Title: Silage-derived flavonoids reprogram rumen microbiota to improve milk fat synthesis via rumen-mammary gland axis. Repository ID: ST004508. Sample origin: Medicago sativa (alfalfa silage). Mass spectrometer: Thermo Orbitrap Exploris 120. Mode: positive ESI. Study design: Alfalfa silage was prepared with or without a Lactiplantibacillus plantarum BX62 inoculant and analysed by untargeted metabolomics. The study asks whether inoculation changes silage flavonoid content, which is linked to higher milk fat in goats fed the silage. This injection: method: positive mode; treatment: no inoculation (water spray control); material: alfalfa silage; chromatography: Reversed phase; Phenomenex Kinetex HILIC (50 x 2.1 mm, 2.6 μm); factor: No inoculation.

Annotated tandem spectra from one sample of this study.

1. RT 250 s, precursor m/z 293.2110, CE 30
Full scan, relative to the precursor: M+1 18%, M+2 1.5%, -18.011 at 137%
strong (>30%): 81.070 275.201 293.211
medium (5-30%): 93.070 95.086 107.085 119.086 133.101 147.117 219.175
Composition C18H29O3+; not identified further. Class: Fatty Acyls.
Annotated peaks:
  81.070 C6H9+
  93.070 C7H9+
  95.086 C7H11+ (loss of C11H18O3)
  107.085 C8H11+ (loss of C10H18O3)
  119.086 C9H11+ (loss of C9H18O3)
  133.101 C10H13+ (loss of C8H16O3)
  147.117 C11H15+ (loss of C7H14O3)
  219.175 C15H23O+ (loss of C3H6O2)
  275.201 C18H27O2+ (loss of H2O)
  293.211 C18H29O3+ (precursor)

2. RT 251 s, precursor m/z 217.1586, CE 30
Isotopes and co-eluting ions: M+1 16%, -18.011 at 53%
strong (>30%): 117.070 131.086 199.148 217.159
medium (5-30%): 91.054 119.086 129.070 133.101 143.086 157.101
Composition C15H21O+; not identified further.
Annotated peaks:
  91.054 C7H7+ (loss of C8H14O)
  117.070 C9H9+ (loss of C6H12O)
  119.086 C9H11+ (loss of C6H10O)
  129.070 C10H9+ (loss of C5H12O)
  131.086 C10H11+ (loss of C5H10O)
  133.101 C10H13+ (loss of C5H8O)
  143.086 C11H11+ (loss of C4H10O)
  157.101 C12H13+ (loss of C3H8O)
  199.148 C15H19+ (loss of H2O)
  217.159 C15H21O+ (precursor)

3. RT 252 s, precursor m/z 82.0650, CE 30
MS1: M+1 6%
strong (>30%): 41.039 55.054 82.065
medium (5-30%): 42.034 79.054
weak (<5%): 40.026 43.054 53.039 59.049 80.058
Composition C5H8N+; not identified further.
Annotated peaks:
  41.039 C3H5+ (loss of C2H3N)
  42.034 C2H4N+ (loss of C3H4)
  55.054 C4H7+ (loss of HCN)
  82.065 C5H8N+ (precursor)

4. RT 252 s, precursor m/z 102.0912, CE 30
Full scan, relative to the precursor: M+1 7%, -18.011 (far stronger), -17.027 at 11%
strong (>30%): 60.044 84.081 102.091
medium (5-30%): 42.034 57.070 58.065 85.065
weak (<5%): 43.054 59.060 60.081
Composition C5H12NO+; not identified further.
Annotated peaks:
  42.034 C2H4N+ (loss of C3H8O)
  43.054 C3H7+ (loss of C2H5NO)
  57.070 C4H9+ (loss of CH3NO)
  58.065 C3H8N+ (loss of C2H4O)
  60.044 C2H6NO+ (loss of C3H6)
  60.081 C3H10N+ (loss of C2H2O)
  84.081 C5H10N+ (loss of H2O)
  85.065 C5H9O+ (loss of NH3)
  102.091 C5H12NO+ (precursor)

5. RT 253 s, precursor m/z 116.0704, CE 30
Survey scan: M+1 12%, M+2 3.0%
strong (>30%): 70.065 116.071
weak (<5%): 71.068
C5H9NO2, seen as [M+H]+; assigned to Proline, O=C(O)C1CCCN1.
Annotated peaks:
  70.065 C4H8N+ pyrrolinium (proline/pyrrolidine immonium)
  116.071 C5H10NO2+ (precursor)
Ranked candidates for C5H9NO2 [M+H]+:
  Proline, O=C(O)C1CCCN1 (0.92)
  none of these (0.08)

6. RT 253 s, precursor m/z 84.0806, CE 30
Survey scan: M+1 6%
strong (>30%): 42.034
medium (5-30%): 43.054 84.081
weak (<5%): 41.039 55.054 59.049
Composition C5H10N+; not identified further.
Annotated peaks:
  42.034 C2H4N+ (loss of C3H6)
  43.054 C3H7+ (loss of C2H3N)
  84.081 C5H10N+ (precursor)

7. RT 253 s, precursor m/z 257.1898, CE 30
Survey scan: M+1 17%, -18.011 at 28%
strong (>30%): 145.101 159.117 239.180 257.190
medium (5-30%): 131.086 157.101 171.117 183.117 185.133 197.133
Composition C18H25O+; not identified further.
Annotated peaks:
  131.086 C10H11+ (loss of C8H14O)
  145.101 C11H13+ (loss of C7H12O)
  157.101 C12H13+ (loss of C6H12O)
  159.117 C12H15+ (loss of C6H10O)
  171.117 C13H15+ (loss of C5H10O)
  183.117 C14H15+ (loss of C4H10O)
  185.133 C14H17+ (loss of C4H8O)
  197.133 C15H17+ (loss of C3H8O)
  239.180 C18H23+ (loss of H2O)
  257.190 C18H25O+ (precursor)

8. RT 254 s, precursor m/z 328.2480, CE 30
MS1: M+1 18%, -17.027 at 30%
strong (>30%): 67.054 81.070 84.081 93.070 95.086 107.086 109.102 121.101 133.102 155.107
Composition C18H34NO4+; not identified further.
Annotated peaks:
  67.054 C5H7+
  81.070 C6H9+
  93.070 C7H9+
  95.086 C7H11+
  107.086 C8H11+
  109.102 C8H13+
  121.101 C9H13+
  133.102 C10H13+ (loss of C8H21NO4)
  155.107 C9H15O2+ (loss of C9H19NO2)

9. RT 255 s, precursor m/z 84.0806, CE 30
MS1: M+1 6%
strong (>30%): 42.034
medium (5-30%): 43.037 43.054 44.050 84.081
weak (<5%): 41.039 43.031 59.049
Composition C5H10N+; not identified further. May be an in-source fragment.
Annotated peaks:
  41.039 C3H5+ (loss of C2H5N)
  42.034 C2H4N+ (loss of C3H6)
  43.054 C3H7+ (loss of C2H3N)
  44.050 C2H6N+ (loss of C3H4)
  84.081 C5H10N+ (precursor)

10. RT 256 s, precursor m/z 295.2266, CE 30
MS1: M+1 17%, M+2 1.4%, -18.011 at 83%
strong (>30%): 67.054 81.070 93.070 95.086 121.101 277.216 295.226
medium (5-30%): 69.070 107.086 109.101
Composition C18H31O3+; not identified further.
Annotated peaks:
  67.054 C5H7+
  69.070 C5H9+
  81.070 C6H9+
  93.070 C7H9+
  95.086 C7H11+
  107.086 C8H11+ (loss of C10H20O3)
  109.101 C8H13+ (loss of C10H18O3)
  121.101 C9H13+ (loss of C9H18O3)
  277.216 C18H29O2+ (loss of H2O)
  295.226 C18H31O3+ (precursor)

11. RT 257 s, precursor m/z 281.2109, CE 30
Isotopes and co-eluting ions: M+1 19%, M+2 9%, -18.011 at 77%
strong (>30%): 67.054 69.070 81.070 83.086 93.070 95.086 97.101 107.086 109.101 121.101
Composition C17H29O3+; not identified further.
Annotated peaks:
  67.054 C5H7+
  69.070 C5H9+
  81.070 C6H9+
  83.086 C6H11+ (loss of C11H18O3)
  93.070 C7H9+ (loss of C10H20O3)
  95.086 C7H11+ (loss of C10H18O3)
  97.101 C7H13+ (loss of C10H16O3)
  107.086 C8H11+ (loss of C9H18O3)
  109.101 C8H13+ (loss of C9H16O3)
  121.101 C9H13+ (loss of C8H16O3)

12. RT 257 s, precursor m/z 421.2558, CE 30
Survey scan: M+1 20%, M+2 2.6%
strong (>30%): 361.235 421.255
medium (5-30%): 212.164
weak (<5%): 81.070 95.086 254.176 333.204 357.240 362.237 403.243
C22H38NaO6+; most likely C22H38O6 as [M+Na]+. No structure assigned. Class: Prenol lipids.
Annotated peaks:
  81.070 C6H9+
  95.086 C7H11+
  333.204 C18H30NaO4+ (loss of C4H8O2)
  357.240 C21H34NaO3+ (loss of CH2O2 + H2O)
  361.235 C20H34NaO4+ (loss of C2H4O2)
  421.255 C22H38NaO6+ (precursor)

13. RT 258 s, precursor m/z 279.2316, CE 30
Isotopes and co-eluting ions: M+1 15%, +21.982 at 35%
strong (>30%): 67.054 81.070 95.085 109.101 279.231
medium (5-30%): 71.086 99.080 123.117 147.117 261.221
Composition C18H31O2+; not identified further.
Annotated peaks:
  67.054 C5H7+
  71.086 C5H11+
  81.070 C6H9+ (loss of C12H22O2)
  95.085 C7H11+ (loss of C11H20O2)
  99.080 C6H11O+ (loss of C12H20O)
  109.101 C8H13+ (loss of C10H18O2)
  123.117 C9H15+ (loss of C9H16O2)
  147.117 C11H15+ (loss of C7H16O2)
  261.221 C18H29O+ (loss of H2O)
  279.231 C18H31O2+ (precursor)

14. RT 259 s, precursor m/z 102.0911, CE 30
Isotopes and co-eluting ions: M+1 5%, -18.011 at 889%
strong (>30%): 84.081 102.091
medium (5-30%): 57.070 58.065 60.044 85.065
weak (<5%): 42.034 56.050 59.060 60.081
Composition C5H12NO+; not identified further.
Annotated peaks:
  42.034 C2H4N+ (loss of C3H8O)
  56.050 C3H6N+ (loss of C2H6O)
  57.070 C4H9+ (loss of CH3NO)
  58.065 C3H8N+ (loss of C2H4O)
  60.044 C2H6NO+ (loss of C3H6)
  60.081 C3H10N+ (loss of C2H2O)
  84.081 C5H10N+ (loss of H2O)
  85.065 C5H9O+ (loss of NH3)
  102.091 C5H12NO+ (precursor)

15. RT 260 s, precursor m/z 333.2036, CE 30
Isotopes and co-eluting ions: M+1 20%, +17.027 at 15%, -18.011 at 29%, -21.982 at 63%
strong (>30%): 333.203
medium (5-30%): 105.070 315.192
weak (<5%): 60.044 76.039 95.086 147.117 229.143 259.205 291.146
Composition C18H30NaO4+; not identified further. Another ion of the same compound would help confirm this.
Annotated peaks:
  95.086 C7H11+
  105.070 C8H9+
  147.117 C11H15+ (loss of C7H15NaO4)
  229.143 C12H21O4+ (loss of C6H9Na)
  259.205 C18H27O+ (loss of H3NaO3)
  315.192 C18H28NaO3+ (loss of H2O)
  333.203 C18H30NaO4+ (precursor)

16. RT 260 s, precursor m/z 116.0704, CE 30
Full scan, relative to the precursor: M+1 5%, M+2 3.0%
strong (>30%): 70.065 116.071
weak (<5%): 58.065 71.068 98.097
C5H9NO2, seen as [M+H]+; assigned to Proline, O=C(O)C1CCCN1.
Annotated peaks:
  70.065 C4H8N+ pyrrolinium (proline/pyrrolidine immonium)
  116.071 C5H10NO2+ (precursor)
Ranked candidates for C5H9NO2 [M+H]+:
  Proline, O=C(O)C1CCCN1 (0.92)
  none of these (0.08)

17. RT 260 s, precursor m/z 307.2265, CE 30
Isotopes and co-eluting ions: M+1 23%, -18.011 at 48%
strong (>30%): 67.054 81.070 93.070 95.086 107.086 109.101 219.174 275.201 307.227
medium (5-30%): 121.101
Composition C19H31O3+; not identified further.
Annotated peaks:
  67.054 C5H7+
  81.070 C6H9+
  93.070 C7H9+
  95.086 C7H11+
  107.086 C8H11+
  109.101 C8H13+ (loss of C11H18O3)
  121.101 C9H13+ (loss of C10H18O3)
  219.174 C15H23O+ (loss of C4H8O2)
  275.201 C18H27O2+ (loss of CH4O)
  307.227 C19H31O3+ (precursor)
Ranked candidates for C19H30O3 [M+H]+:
  CCC=CCC1C(=O)C=CC1CCCCCCCC(=O)OC (0.10)
  none of these (0.90)

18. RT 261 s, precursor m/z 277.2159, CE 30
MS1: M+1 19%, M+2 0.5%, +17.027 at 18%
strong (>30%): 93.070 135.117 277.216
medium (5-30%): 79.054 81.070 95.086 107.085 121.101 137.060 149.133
Composition C18H29O2+; not identified further.
Annotated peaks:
  79.054 C6H7+ (loss of C12H22O2)
  81.070 C6H9+ (loss of C12H20O2)
  93.070 C7H9+ (loss of C11H20O2)
  95.086 C7H11+ (loss of C11H18O2)
  107.085 C8H11+ (loss of C10H18O2)
  121.101 C9H13+ (loss of C9H16O2)
  135.117 C10H15+ (loss of C8H14O2)
  137.060 C8H9O2+ (loss of C10H20)
  149.133 C11H17+ (loss of C7H12O2)
  277.216 C18H29O2+ (precursor)

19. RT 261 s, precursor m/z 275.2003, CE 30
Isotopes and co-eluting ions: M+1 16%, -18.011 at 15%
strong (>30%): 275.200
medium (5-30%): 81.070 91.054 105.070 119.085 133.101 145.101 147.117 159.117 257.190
Composition C18H27O2+; not identified further.
Annotated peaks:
  81.070 C6H9+ (loss of C12H18O2)
  91.054 C7H7+ (loss of C11H20O2)
  105.070 C8H9+ (loss of C10H18O2)
  119.085 C9H11+ (loss of C9H16O2)
  133.101 C10H13+ (loss of C8H14O2)
  145.101 C11H13+ (loss of C7H14O2)
  147.117 C11H15+ (loss of C7H12O2)
  159.117 C12H15+ (loss of C6H12O2)
  257.190 C18H25O+ (loss of H2O)
  275.200 C18H27O2+ (precursor)

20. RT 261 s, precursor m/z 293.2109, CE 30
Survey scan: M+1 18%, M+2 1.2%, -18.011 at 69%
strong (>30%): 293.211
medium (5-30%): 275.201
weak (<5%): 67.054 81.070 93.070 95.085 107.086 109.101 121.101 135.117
Composition C18H29O3+; not identified further.
Annotated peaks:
  67.054 C5H7+
  81.070 C6H9+
  93.070 C7H9+
  95.085 C7H11+ (loss of C11H18O3)
  107.086 C8H11+ (loss of C10H18O3)
  109.101 C8H13+ (loss of C10H16O3)
  121.101 C9H13+ (loss of C9H16O3)
  135.117 C10H15+ (loss of C8H14O3)
  275.201 C18H27O2+ (loss of H2O)
  293.211 C18H29O3+ (precursor)

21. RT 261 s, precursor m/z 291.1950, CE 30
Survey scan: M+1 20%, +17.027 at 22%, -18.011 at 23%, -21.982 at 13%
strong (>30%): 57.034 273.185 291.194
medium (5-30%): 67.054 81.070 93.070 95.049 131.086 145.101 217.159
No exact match. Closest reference: FA 18:3;O2 ([M+H-H2O]+ 293.2111), shifted by -2.0157 (-H2). That gives C18H27O3+. The scaffold is a hypothesis.
Annotated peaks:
  57.034 C3H5O+
  67.054 C5H7+
  81.070 C6H9+
  93.070 C7H9+ (loss of C11H18O3)
  95.049 C6H7O+ (loss of C12H20O2)
  131.086 C10H11+ (loss of C8H16O3)
  145.101 C11H13+ (loss of C7H14O3)
  273.185 C18H25O2+ (loss of H2O)
  291.194 C18H27O3+ (precursor)

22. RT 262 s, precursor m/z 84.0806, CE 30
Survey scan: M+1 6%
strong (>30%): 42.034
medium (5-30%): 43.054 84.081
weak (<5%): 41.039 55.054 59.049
Composition C5H10N+; not identified further. May be an in-source fragment.
Annotated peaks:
  42.034 C2H4N+ (loss of C3H6)
  43.054 C3H7+ (loss of C2H3N)
  84.081 C5H10N+ (precursor)

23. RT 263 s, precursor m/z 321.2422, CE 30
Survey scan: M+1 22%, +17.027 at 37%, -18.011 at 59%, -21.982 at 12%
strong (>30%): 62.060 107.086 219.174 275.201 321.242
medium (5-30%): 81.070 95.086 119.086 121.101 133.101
Composition C20H33O3+; not identified further.
Annotated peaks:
  81.070 C6H9+
  95.086 C7H11+
  107.086 C8H11+
  119.086 C9H11+
  121.101 C9H13+
  133.101 C10H13+ (loss of C10H20O3)
  219.174 C15H23O+ (loss of C5H10O2)
  275.201 C18H27O2+ (loss of C2H6O)
  321.242 C20H33O3+ (precursor)

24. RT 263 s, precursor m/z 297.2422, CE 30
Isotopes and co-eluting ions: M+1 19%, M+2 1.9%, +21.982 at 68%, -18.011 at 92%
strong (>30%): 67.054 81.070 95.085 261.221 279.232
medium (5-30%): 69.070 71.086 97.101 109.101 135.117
Composition C18H33O3+; not identified further.
Annotated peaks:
  67.054 C5H7+
  69.070 C5H9+
  71.086 C5H11+
  81.070 C6H9+
  95.085 C7H11+
  97.101 C7H13+
  109.101 C8H13+ (loss of C10H20O3)
  135.117 C10H15+ (loss of C8H18O3)
  261.221 C18H29O+ (loss of 2 H2O)
  279.232 C18H31O2+ (loss of H2O)

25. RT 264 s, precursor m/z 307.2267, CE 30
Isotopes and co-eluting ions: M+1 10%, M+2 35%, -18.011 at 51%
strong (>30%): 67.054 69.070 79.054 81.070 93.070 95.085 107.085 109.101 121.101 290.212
Composition C19H31O3+; not identified further.
Annotated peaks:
  67.054 C5H7+
  69.070 C5H9+
  79.054 C6H7+
  81.070 C6H9+
  93.070 C7H9+
  95.085 C7H11+
  107.085 C8H11+
  109.101 C8H13+ (loss of C11H18O3)
  121.101 C9H13+ (loss of C10H18O3)

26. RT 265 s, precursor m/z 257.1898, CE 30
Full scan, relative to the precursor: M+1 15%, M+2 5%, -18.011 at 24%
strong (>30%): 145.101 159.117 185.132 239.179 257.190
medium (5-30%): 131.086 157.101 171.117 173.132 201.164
Composition C18H25O+; not identified further.
Annotated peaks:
  131.086 C10H11+ (loss of C8H14O)
  145.101 C11H13+ (loss of C7H12O)
  157.101 C12H13+ (loss of C6H12O)
  159.117 C12H15+ (loss of C6H10O)
  171.117 C13H15+ (loss of C5H10O)
  173.132 C13H17+ (loss of C5H8O)
  185.132 C14H17+ (loss of C4H8O)
  201.164 C15H21+ (loss of C3H4O)
  239.179 C18H23+ (loss of H2O)
  257.190 C18H25O+ (precursor)

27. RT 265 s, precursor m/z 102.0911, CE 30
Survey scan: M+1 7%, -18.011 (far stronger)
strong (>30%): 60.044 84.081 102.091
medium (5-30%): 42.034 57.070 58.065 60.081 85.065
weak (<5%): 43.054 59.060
Composition C5H12NO+; not identified further.
Annotated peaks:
  42.034 C2H4N+ (loss of C3H8O)
  43.054 C3H7+ (loss of C2H5NO)
  57.070 C4H9+ (loss of CH3NO)
  58.065 C3H8N+ (loss of C2H4O)
  60.044 C2H6NO+ (loss of C3H6)
  60.081 C3H10N+ (loss of C2H2O)
  84.081 C5H10N+ (loss of H2O)
  85.065 C5H9O+ (loss of NH3)
  102.091 C5H12NO+ (precursor)

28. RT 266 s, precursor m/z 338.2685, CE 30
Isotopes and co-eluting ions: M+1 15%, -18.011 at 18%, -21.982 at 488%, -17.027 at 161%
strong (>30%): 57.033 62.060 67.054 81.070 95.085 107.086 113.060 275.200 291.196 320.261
Composition C20H36NO3+; not identified further.
Annotated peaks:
  57.033 C3H5O+
  67.054 C5H7+
  81.070 C6H9+
  95.085 C7H11+
  107.086 C8H11+
  113.060 C6H9O2+
  275.200 C18H27O2+ (loss of C2H9NO)

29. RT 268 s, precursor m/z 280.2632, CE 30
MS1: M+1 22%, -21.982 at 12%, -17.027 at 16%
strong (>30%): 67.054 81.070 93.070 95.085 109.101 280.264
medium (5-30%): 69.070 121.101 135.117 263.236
Composition C18H34NO+; not identified further.
Annotated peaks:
  67.054 C5H7+
  69.070 C5H9+
  81.070 C6H9+ (loss of C12H25NO)
  93.070 C7H9+ (loss of C11H25NO)
  95.085 C7H11+ (loss of C11H23NO)
  109.101 C8H13+ (loss of C10H21NO)
  121.101 C9H13+ (loss of C9H21NO)
  135.117 C10H15+ (loss of C8H19NO)
  263.236 C18H31O+ (loss of NH3)
  280.264 C18H34NO+ (precursor)

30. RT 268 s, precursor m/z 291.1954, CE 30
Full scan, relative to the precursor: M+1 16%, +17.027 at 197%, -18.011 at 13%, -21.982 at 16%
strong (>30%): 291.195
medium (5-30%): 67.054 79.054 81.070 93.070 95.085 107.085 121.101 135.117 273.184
Composition C18H27O3+; not identified further.
Annotated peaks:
  67.054 C5H7+
  79.054 C6H7+
  81.070 C6H9+
  93.070 C7H9+ (loss of C11H18O3)
  95.085 C7H11+ (loss of C11H16O3)
  107.085 C8H11+ (loss of C10H16O3)
  121.101 C9H13+ (loss of C9H14O3)
  135.117 C10H15+ (loss of C8H12O3)
  273.184 C18H25O2+ (loss of H2O)
  291.195 C18H27O3+ (precursor)
